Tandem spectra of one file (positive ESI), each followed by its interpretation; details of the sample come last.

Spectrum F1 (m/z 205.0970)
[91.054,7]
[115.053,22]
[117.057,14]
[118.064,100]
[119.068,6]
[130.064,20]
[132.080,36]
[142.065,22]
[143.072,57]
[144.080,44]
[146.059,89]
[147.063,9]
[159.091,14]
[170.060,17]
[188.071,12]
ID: C11H12N2O2, seen as [M+H]+. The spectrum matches Tryptophan, NC(Cc1c[nH]c2ccccc12)C(=O)O (MSI level 2). (Organoheterocyclic compounds / Indoles and derivatives). Retention time: 1.0 min.
Peak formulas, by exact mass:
- 188.071: C11H10NO2+ loss of NH3
- 170.060: C11H8NO+ loss of H2O + NH3
- 159.091: C10H11N2+ tryptophan immonium
- 146.059: C9H8NO+ loss of C2H5NO
- 144.080: C10H10N+ loss of CH3NO2
- 143.072: C10H9N+•
- 142.065: C10H8N+ loss of CH5NO2
- 132.080: C9H10N+ (piece *Cc1c[nH]c2ccccc12)
- 130.064: C9H8N+ indolylmethyl (quinolinium)
- 118.064: C8H8N+ (piece *c1c[nH]c2ccccc12)
- 117.057: C8H7N+•
- 115.053: C9H7+ loss of C2H6N2O2
- 91.054: C7H7+

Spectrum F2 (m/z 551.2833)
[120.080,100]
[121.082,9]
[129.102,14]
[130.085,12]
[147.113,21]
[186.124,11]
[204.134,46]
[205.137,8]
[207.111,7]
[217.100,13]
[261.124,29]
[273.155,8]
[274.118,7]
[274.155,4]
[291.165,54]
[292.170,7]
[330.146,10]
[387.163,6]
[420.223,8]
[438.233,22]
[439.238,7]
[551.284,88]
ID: Likely formula C25H38N6O8 ([M+H]+, ion C25H39N6O8+). Class: Polypeptides. Estimated probability 0.98. Retention time: 2.2 min.
Ranked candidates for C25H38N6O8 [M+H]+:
- CC(=O)NC(C)C(=O)NC(Cc1ccccc1)C(=O)NC(CO)C(=O)NCC(=O)NC(CCCCN)C(=O)O (in silico): 23%
- none of these: 77%
Peak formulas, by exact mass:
- 551.284: precursor
- 438.233: C20H32N5O6+
- 420.223: C20H30N5O5+
- 291.165: C11H23N4O5+
- 274.155: C15H20N3O2+
- 274.118: C14H16N3O3+
- 273.155: C11H21N4O4+
- 261.124: C14H17N2O3+
- 217.100: C17H13+
- 204.134: C8H18N3O3+
- 186.124: C8H16N3O2+
- 147.113: C6H15N2O2+
- 130.085: C6H12NO2+
- 129.102: C6H13N2O+
- 120.080: C8H10N+

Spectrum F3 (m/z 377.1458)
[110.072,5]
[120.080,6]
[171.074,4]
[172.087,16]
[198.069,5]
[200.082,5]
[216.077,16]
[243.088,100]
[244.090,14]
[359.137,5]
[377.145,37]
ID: [M+H]+ of C17H20N4O6. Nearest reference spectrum Riboflavin, Cc1cc2nc3c(=O)[nH]c(=O)nc-3n(CC(O)C(O)C(O)CO)c2cc1C; the fit is partial, so an isomer is as likely. Class: Organoheterocyclic compounds > Pteridines and derivatives. Retention time: 2.8 min.
Peak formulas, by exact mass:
- 377.145: precursor
- 243.088: C12H11N4O2+
- 200.082: C11H10N3O+
- 172.087: C10H10N3+

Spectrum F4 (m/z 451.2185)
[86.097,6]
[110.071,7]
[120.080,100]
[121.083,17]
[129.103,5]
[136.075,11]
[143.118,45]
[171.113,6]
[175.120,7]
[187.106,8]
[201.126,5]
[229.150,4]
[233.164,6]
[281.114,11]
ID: Likely formula C21H30N4O7 ([M+H]+, ion C21H31N4O7+). Class: Polypeptides. Estimated probability 0.95. Retention time: 3.3 min.
Peak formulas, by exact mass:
- 281.114: C13H17N2O5+
- 233.164: C14H21N2O+
- 187.106: C8H15N2O3+
- 171.113: C8H15N2O2+
- 143.118: C7H15N2O+
- 136.075: C8H10NO+
- 129.103: C6H13N2O+
- 120.080: C8H10N+
- 110.071: C5H8N3+
- 86.097: C5H12N+

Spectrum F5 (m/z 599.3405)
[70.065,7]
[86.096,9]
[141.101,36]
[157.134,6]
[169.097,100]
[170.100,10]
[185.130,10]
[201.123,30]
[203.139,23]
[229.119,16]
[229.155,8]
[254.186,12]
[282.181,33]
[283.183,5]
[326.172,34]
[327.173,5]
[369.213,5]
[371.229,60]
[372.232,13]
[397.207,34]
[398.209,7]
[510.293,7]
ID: Likely formula C27H46N6O9 ([M+H]+, ion C27H47N6O9+). Class: Polypeptides. Estimated probability 0.99. Retention time: 3.3 min.
Peak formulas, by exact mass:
- 397.207: C18H29N4O6+
- 371.229: C17H31N4O5+
- 282.181: C14H24N3O3+
- 254.186: C13H24N3O2+
- 229.155: C11H21N2O3+
- 203.139: C9H19N2O3+
- 201.123: C9H17N2O3+
- 169.097: C8H13N2O2+
- 157.134: C8H17N2O+
- 141.101: C7H13N2O+
- 86.096: C5H12N+
- 70.065: C4H8N+

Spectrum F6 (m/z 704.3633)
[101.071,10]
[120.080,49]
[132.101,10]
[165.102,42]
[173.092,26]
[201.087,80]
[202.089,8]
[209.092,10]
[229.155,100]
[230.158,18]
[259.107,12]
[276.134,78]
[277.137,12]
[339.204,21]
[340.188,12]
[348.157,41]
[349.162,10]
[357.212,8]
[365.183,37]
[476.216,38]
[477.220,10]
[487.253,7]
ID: Likely formula C33H49N7O10 ([M+H]+, ion C33H50N7O10+). Class: Polypeptides. Estimated probability 0.97. Retention time: 3.4 min.
Peak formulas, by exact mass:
- 476.216: C22H30N5O7+
- 276.134: C14H18N3O3+
- 259.107: C14H15N2O3+
- 229.155: C11H21N2O3+
- 209.092: C10H13N2O3+
- 173.092: C7H13N2O3+
- 165.102: C9H13N2O+
- 132.101: C6H14NO2+
- 120.080: C8H10N+
- 101.071: C4H9N2O+

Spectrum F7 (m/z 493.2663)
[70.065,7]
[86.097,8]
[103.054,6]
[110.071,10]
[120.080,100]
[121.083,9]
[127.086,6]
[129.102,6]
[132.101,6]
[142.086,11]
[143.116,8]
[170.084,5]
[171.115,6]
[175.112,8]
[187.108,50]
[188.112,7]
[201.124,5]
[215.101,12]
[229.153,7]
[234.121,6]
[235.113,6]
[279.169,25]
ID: Likely formula C24H36N4O7 ([M+H]+, ion C24H37N4O7+). Class: Polypeptides. Estimated probability 0.98. Retention time: 3.6 min.
Ranked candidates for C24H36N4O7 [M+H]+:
- CC(C)CC(NC(=O)C(Cc1ccccc1)NC(=O)C(NC(=O)C(N)CC(=O)O)C(C)C)C(=O)O (in silico): 7%
- CCC(C)C(NC(=O)C(Cc1ccccc1)NC(=O)C(NC(=O)C(N)CC(=O)O)C(C)C)C(=O)O (in silico): 3%
- none of these: 90%
Peak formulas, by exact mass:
- 279.169: C15H23N2O3+
- 229.153: C11H21N2O3+
- 187.108: C8H15N2O3+
- 175.112: C12H15O+
- 142.086: C7H12NO2+
- 132.101: C6H14NO2+
- 129.102: C6H13N2O+
- 127.086: C6H11N2O+
- 120.080: C8H10N+
- 110.071: C5H8N3+
- 103.054: C8H7+
- 86.097: C5H12N+
- 70.065: C4H8N+

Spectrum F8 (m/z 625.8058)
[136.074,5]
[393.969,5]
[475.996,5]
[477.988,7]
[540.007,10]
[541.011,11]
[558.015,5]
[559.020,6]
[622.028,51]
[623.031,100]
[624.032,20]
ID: Not annotated. Retention time: 3.7 min.

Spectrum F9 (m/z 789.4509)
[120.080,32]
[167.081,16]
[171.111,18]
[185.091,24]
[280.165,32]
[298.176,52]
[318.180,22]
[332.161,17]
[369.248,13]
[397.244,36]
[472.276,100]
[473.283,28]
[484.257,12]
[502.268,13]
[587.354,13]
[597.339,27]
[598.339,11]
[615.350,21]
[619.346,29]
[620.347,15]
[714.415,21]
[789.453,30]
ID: Likely formula C38H60N8O10 ([M+H]+, ion C38H61N8O10+). Class: Polypeptides. Estimated probability 0.96. Retention time: 3.8 min.
Peak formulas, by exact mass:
- 789.453: precursor
- 714.415: C36H56N7O8+ loss of C2H5NO2
- 502.268: C25H36N5O6+
- 484.257: C25H34N5O5+
- 472.276: C21H38N5O7+
- 318.180: C17H24N3O3+
- 280.165: C14H22N3O3+
- 185.091: C8H13N2O3+
- 167.081: C8H11N2O2+
- 120.080: C8H10N+

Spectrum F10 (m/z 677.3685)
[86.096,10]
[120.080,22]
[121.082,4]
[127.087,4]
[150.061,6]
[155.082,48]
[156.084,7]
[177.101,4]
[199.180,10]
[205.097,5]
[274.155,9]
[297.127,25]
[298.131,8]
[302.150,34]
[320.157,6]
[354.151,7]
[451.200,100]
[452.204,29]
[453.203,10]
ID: Likely formula C33H52N6O7S ([M+H]+, ion C33H53N6O7S+). Class: Polypeptides. Estimated probability 0.91. Retention time: 3.9 min.
Peak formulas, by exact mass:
- 451.200: C21H31N4O5S+
- 354.151: C21H24NO2S+
- 274.155: C15H20N3O2+
- 205.097: C11H13N2O2+
- 199.180: C11H23N2O+
- 177.101: C10H13N2O+
- 155.082: C7H11N2O2+
- 127.087: C6H11N2O+
- 120.080: C8H10N+
- 86.096: C5H12N+

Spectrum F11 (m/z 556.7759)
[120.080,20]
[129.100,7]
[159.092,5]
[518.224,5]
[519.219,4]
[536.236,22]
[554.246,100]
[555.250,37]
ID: No confident match or formula. Retention time: 4.0 min.

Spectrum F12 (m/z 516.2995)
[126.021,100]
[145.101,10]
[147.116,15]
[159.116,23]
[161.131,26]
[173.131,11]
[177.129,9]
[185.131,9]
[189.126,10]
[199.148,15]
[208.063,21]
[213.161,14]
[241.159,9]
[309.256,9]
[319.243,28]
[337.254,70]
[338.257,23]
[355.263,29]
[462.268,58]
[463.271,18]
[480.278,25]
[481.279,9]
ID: Likely formula C26H45NO7S ([M+H]+, ion C26H46NO7S+). Class: Steroids and steroid derivatives. Estimated probability 0.99. Retention time: 4.0 min.
Ranked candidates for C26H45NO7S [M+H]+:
- taurohyocholic acid, CC(CCC(=O)NCCS(=O)(=O)O)C1CCC2C3C(O)C(O)C4CC(O)CCC4(C)C3CCC12C: 30%
- CC(CCC(=O)NCCS(=O)(=O)O)C1CCC2C3(O)CCC4CC(O)CCC4(C)C3CC(O)C12C: 5%
- CC(CCC(=O)NCCS(=O)(=O)O)C1CCC2C3CC(O)C4CC(O)CCC4(C)C3CC(O)C12C: 3%
- none of these: 62%
Peak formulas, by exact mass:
- 480.278: C26H42NO5S+ loss of 2 H2O
- 462.268: C26H40NO4S+ loss of 3 H2O
- 355.263: C24H35O2+
- 319.243: C24H31+
- 309.256: C23H33+
- 241.159: C17H21O+
- 208.063: C7H14NO4S+
- 199.148: C15H19+
- 189.126: C13H17O+
- 161.131: C12H17+
- 159.116: C12H15+
- 147.116: C11H15+
- 145.101: C11H13+
- 126.021: C2H8NO3S+

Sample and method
Species: Mus musculus
Mass spectrometer: impact
Sample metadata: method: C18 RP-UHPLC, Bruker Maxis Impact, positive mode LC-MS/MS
